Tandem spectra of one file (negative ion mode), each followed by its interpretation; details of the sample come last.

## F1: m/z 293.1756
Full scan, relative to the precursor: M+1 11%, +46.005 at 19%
50.076 → 25
58.989 → 30
193.160 → 100 "C13H21O- loss of C4H4O3"
244.968 → 26
249.185 → 61 "C16H25O2- loss of CO2"
293.176 → 58 "C17H25O4- (precursor)"
ID: Ion formula C17H25O4-; adduct and structure open. Confidence 0.91. RT = 7.2 min Collision energy 30.
Chance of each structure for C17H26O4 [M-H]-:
CC(C(=O)O)C(=O)OC1(C(C)C)C2CC3CC(C2)CC1C3 (0.09)
CC(C(=O)O)C(=O)OC1(C(C)C)CC2CC1C1CCCC21 (0.03)
something else (0.88)

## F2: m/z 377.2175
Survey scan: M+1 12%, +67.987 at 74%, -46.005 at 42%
59.014 → 100 "C2H3O2-"
73.029 → 30 "C3H5O2-"
99.003 → 29
242.750 → 32
ID: Ion formula C18H33O8-; adduct and structure open. Confidence 0.94. RT = 7.2 min Collision energy 30.

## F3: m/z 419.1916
57.035 → 50 "C3H5O-"
59.014 → 100 "C2H3O2-"
73.029 → 35 "C3H5O2-"
76.020 → 25
97.066 → 54 "C6H9O-"
234.840 → 22
244.212 → 22
390.655 → 21
ID: Ion formula C19H31O10-; adduct and structure open. Confidence 0.98. RT = 7.2 min Collision energy 30.

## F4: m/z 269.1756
87.009 → 65 "C3H3O3- loss of C12H22O"
169.949 → 47
269.177 → 100 "C15H25O4- (precursor)"
ID: Ion formula C15H25O4-; adduct and structure open. Another ion of the same compound would help confirm this. Confidence 0.93. RT = 7.2 min Collision energy 30.

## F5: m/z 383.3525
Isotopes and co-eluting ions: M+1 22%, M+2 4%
198.093 → 1
337.348 → 11 "C23H45O- loss of CH2O2"
363.795 → 1
383.353 → 100 "C24H47O3- (precursor)"
ID: Ion formula C24H47O3-; adduct and structure open. Confidence 0.99. RT = 7.3 min Collision energy 30.

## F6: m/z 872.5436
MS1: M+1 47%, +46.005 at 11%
117.848 → 6
146.903 → 6
168.044 → 8 "C4H11NO4P-"
203.178 → 6
257.229 → 10
301.216 → 54 "C20H29O2-"
303.233 → 100 "C20H31O2-"
304.238 → 8
346.072 → 7 "C20H12NO5-"
812.524 → 13 "C47H75NO8P- loss of C2H4O2"
ID: PC 20:4_20:5, C48H78NO8P, [M+HCOO]-; phosphatidylcholine by its class-specific fragments. Chain lengths come from the fragments; sn-positions and double-bond positions are open. RT = 7.3 min Collision energy 30.

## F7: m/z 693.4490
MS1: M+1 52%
110.985 → 8
167.010 → 8
241.217 → 70 "C15H29O2-"
257.227 → 17 "C19H29-"
267.235 → 11
275.202 → 17
301.217 → 100 "C20H29O2-"
302.224 → 6
409.235 → 10 "C19H38O7P-"
645.701 → 5
693.453 → 8 "C39H66O8P- (precursor)"
ID: C39H67O8P, [M-H]-: *OCC(COP(=O)(O)OC)O* with * = 2 chains, 35:5 in total or an isomer (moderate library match). RT = 7.3 min Collision energy 30.

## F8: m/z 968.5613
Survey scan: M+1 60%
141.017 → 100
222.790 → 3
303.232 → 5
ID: Not annotated. RT = 7.3 min Collision energy 30.

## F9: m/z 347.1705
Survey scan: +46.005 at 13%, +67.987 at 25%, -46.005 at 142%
59.014 → 100 "C2H3O2-"
113.061 → 22 "C6H9O2-"
139.077 → 22 "C8H11O2-"
188.243 → 22
ID: Ion formula C16H27O8-; adduct and structure open. Confidence 0.99. RT = 7.3 min Collision energy 30.

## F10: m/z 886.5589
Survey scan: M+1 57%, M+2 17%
168.043 → 7 "C4H11NO4P-"
203.180 → 4
224.069 → 6 "C7H15NO5P-"
257.227 → 20 "C19H29-"
301.217 → 100 "C20H29O2-"
302.221 → 7
303.233 → 95 "C20H31O2-"
304.236 → 6
528.310 → 10 "C27H47NO7P-"
812.524 → 27 "C47H75NO8P- loss of C3H6O2"
813.527 → 4
ID: phosphatidylcholine; PC 20:4_20:5; C48H78NO8P; [M+CH3COO]-. RT = 7.3 min Collision energy 30.

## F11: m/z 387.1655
57.035 → 24 "C3H5O-"
59.014 → 100 "C2H3O2-"
87.009 → 22 "C3H3O3-"
105.994 → 23
143.071 → 22 "C7H11O3-"
239.251 → 21
242.993 → 21
306.348 → 19
ID: Ion formula C18H27O9-; adduct and structure open. Confidence 0.99. RT = 7.3 min Collision energy 30.

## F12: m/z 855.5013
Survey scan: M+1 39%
95.057 → 7
152.996 → 13 "C3H6O5P-"
223.003 → 9
241.012 → 37 "C6H10O8P-"
255.232 → 49 "C16H31O2-"
257.228 → 8 "C19H29-"
297.041 → 5 "C16H9O6-"
301.217 → 35 "C20H29O2-"
315.048 → 6 "C9H16O10P-"
384.709 → 3
391.224 → 19
450.944 → 3
553.279 → 15 "C25H46O11P-"
571.286 → 3
855.502 → 100 "C45H76O13P- (precursor)"
ID: Head-group and chain ions give phosphatidylinositol: PI 16:0_20:5, C45H77O13P, [M-H]-. RT = 7.4 min Collision energy 30.

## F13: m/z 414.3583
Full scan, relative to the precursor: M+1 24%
55.920 → 7
59.014 → 100 "C2H3O2-"
109.102 → 8 "C8H13-"
165.884 → 6
395.065 → 8
ID: Ion formula C24H48NO4-; adduct and structure open. Confidence 0.93. RT = 7.4 min Collision energy 30.

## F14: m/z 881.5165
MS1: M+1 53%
96.970 → 2
97.947 → 6
152.995 → 11 "C3H6O5P-"
223.001 → 9 "C6H8O7P-"
241.012 → 42 "C6H10O8P-"
257.228 → 8 "C19H29-"
259.023 → 3 "C6H12O9P-"
281.249 → 52 "C18H33O2-"
282.253 → 3
297.038 → 7 "C9H14O9P-"
301.217 → 35 "C20H29O2-"
302.219 → 2
315.049 → 3 "C9H16O10P-"
417.241 → 18 "C21H38O6P-"
437.209 → 2 "C23H34O6P-"
579.294 → 18 "C27H48O11P-"
597.306 → 5 "C27H50O12P-"
599.263 → 3 "C29H44O11P-"
881.518 → 100 "C47H78O13P- (precursor)"
ID: Head-group and chain ions give phosphatidylinositol: PI 18:1_20:5, C47H79O13P, [M-H]-. RT = 7.4 min Collision energy 30.

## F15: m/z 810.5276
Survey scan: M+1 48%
168.043 → 5 "C4H11NO4P-"
224.069 → 4 "C7H15NO5P-"
227.202 → 59 "C14H27O2-"
257.227 → 18 "C19H29-"
301.217 → 100 "C20H29O2-"
302.221 → 7
452.278 → 11 "C21H43NO7P-"
736.492 → 25 "C41H71NO8P- loss of C3H6O2"
737.495 → 4
ID: phosphatidylcholine; PC 14:0_20:5; C42H74NO8P; [M+CH3COO]-. RT = 7.5 min Collision energy 30.

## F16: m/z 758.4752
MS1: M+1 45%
140.012 → 11 "C2H7NO4P-"
171.103 → 3
196.039 → 6
203.182 → 4
257.227 → 22 "C19H29-"
277.217 → 87 "C18H29O2-"
278.221 → 6
291.198 → 9
301.217 → 100 "C20H29O2-"
301.262 → 4
302.221 → 9
303.233 → 5 "C20H31O2-"
305.249 → 4 "C20H33O2-"
306.253 → 4
309.205 → 12
466.329 → 4
474.261 → 10 "C23H41NO7P-"
ID: Head-group and chain ions give phosphatidylethanolamine: PE 18:3_20:5, C43H70NO8P, [M-H]-. RT = 7.5 min Collision energy 30.

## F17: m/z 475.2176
57.035 → 31 "C3H5O-"
59.014 → 100 "C2H3O2-"
87.009 → 35 "C3H3O3-"
93.986 → 25
113.060 → 38 "C6H9O2-"
ID: Ion formula C22H35O11-; adduct and structure open. Confidence 0.91. RT = 7.5 min Collision energy 30.

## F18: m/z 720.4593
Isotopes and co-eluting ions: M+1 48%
140.012 → 8 "C2H7NO4P-"
177.887 → 5
196.038 → 9 "C5H11NO5P-"
239.201 → 63 "C15H27O2-"
239.230 → 6
257.227 → 25 "C19H29-"
267.235 → 6
283.267 → 5
286.128 → 5
301.217 → 100 "C20H29O2-"
302.222 → 13
391.278 → 5
436.246 → 12 "C20H39NO7P-"
698.035 → 5
720.459 → 6 "C40H67NO8P- (precursor)"
ID: Lipid: PE 15:1_20:5 (C40H68NO8P, [M-H]-). Chain lengths come from the fragments; sn-positions and double-bond positions are open. RT = 7.5 min Collision energy 30.

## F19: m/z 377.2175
59.014 → 100 "C2H3O2-"
99.045 → 66 "C5H7O2-"
115.125 → 49
128.839 → 53
ID: Ion formula C18H33O8-; adduct and structure open. Confidence 0.95. RT = 7.6 min Collision energy 30.

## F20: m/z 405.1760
59.014 → 100 "C2H3O2-"
113.061 → 27 "C6H9O2-"
122.994 → 18 "C2H3O6-"
130.887 → 19
131.942 → 18
ID: Ion formula C18H29O10-; adduct and structure open. Confidence 0.96. RT = 7.6 min Collision energy 30.

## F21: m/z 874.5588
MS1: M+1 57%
168.043 → 11 "C4H11NO4P-"
224.070 → 7 "C7H15NO5P-"
257.227 → 13 "C19H29-"
287.202 → 16 "C19H27O2-"
289.217 → 26 "C19H29O2-"
291.233 → 100 "C19H31O2-"
292.239 → 5
301.217 → 77 "C20H29O2-"
302.223 → 4
303.232 → 23
305.249 → 25 "C20H33O2-"
516.311 → 8 "C26H47NO7P-"
526.293 → 3
800.524 → 29 "C46H75NO8P- loss of C3H6O2"
801.530 → 5
ID: PC 19:3_20:5, C47H78NO8P, [M+CH3COO]-; phosphatidylcholine by its class-specific fragments. RT = 7.6 min Collision energy 30.

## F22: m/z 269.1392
59.013 → 74 "C2H3O2-"
72.993 → 100 "C2HO3- loss of C12H20O2"
163.113 → 88 "C11H15O- loss of C3H6O4"
238.992 → 77
ID: Ion formula C14H21O5-; adduct and structure open. Confidence 0.91. RT = 7.7 min Collision energy 30.

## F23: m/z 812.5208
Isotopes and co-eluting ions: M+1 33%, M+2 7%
168.043 → 8 "C4H11NO4P-"
224.069 → 6 "C7H15NO5P-"
257.227 → 16 "C19H29-"
259.242 → 8 "C19H31-"
301.217 → 74 "C20H29O2-"
302.221 → 5
303.233 → 100 "C20H31O2-"
304.237 → 6
526.296 → 5
528.310 → 4 "C27H47NO7P-"
812.524 → 6 "C47H75NO8P- (precursor)"
ID: Ion formula C47H75NO8P-; adduct and structure open. Confidence 0.99. RT = 7.7 min Collision energy 30.

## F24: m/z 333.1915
59.014 → 100 "C2H3O2-"
87.009 → 40 "C3H3O3-"
143.072 → 21 "C7H11O3- loss of C9H18O4"
165.183 → 21
223.894 → 18
333.194 → 35 "C16H29O7- (precursor)"
ID: Ion formula C16H29O7-; adduct and structure open. Confidence 0.90. RT = 7.7 min Collision energy 30.

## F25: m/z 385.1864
57.034 → 41 "C3H5O-"
59.014 → 100 "C2H3O2-"
87.009 → 35 "C3H3O3-"
97.066 → 34 "C6H9O-"
113.061 → 60 "C6H9O2-"
121.886 → 38
ID: Ion formula C19H29O8-; adduct and structure open. Confidence 0.95. RT = 7.7 min Collision energy 30.

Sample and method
Organism: Caenorhabditis elegans
Acquired on: Thermo Orbitrap ID-X Tribrid
Method: negative mode lipidomics, C18
Medium: NGM plates with OP50, 51 mM NaCl
Genotype: wild type
Time: day 1 adult
Material: whole worms (day 1 adults)
Sample metadata: sample source: C.Elegans tissue
Data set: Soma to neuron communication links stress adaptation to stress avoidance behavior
